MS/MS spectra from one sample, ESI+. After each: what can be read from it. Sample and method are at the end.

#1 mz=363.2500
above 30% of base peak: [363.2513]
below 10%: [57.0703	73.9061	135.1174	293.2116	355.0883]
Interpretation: No confident match or formula. Elutes at 4.3 min.

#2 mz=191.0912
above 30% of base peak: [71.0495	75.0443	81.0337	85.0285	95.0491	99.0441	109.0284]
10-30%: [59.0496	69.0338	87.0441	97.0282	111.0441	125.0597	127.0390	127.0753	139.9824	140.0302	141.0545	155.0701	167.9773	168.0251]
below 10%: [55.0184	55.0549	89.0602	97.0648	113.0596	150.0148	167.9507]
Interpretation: Ion formula C8H15O5+; adduct and structure open. (p = 1.00). Elutes at 5.7 min.
Structure candidates, most likely first: 2,3-dimethoxy-6,8-dioxabicyclo[3.2.1]octan-4-ol, COC1C2COC(O2)C(O)C1OC as [M+H]+ (0.10); COCC1OC(O)C(OC)C(O)C1O as [M+H-H2O]+ (0.09); something else (0.81)
Fragment ions: 155.0701 C8H11O3+ (2 H2O lost); 141.0545 C7H9O3+ (CH6O2 lost); 127.0753 C7H11O2+ (CH2O2 + H2O lost); 127.0390 C6H7O3+ (C2H8O2 lost); 125.0597 C7H9O2+ (CH6O3 lost); 113.0596 C6H9O2+ (C2H6O3 lost); 111.0441 C6H7O2+ (C2H8O3 lost); 109.0284 C6H5O2+ (C2H10O3 lost); 99.0441 C5H7O2+ (C3H8O3 lost); 97.0648 C6H9O+ (C2H6O4 lost); 97.0282 C5H5O2+ (C3H10O3 lost); 95.0491 C6H7O+ (C2H8O4 lost); 89.0602 C4H9O2+; 87.0441 C4H7O2+; 85.0285 C4H5O2+; 81.0337 C5H5O+; 75.0443 C3H7O2+; 71.0495 C4H7O+; 69.0338 C4H5O+; 59.0496 C3H7O+; 55.0549 C4H7+; 55.0184 C3H3O+

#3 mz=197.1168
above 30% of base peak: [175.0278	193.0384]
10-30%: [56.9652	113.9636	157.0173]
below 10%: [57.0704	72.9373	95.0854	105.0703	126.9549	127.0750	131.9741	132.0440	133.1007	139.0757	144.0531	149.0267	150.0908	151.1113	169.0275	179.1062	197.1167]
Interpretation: No annotation. Elutes at 3.2 min.

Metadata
Organism: Homo sapiens
MS platform: Q Exactive
Preparation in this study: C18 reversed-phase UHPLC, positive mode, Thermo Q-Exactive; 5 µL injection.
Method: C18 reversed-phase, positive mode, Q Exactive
Time: 10:00
Dataset: SEED - - part 1 Jan 2018
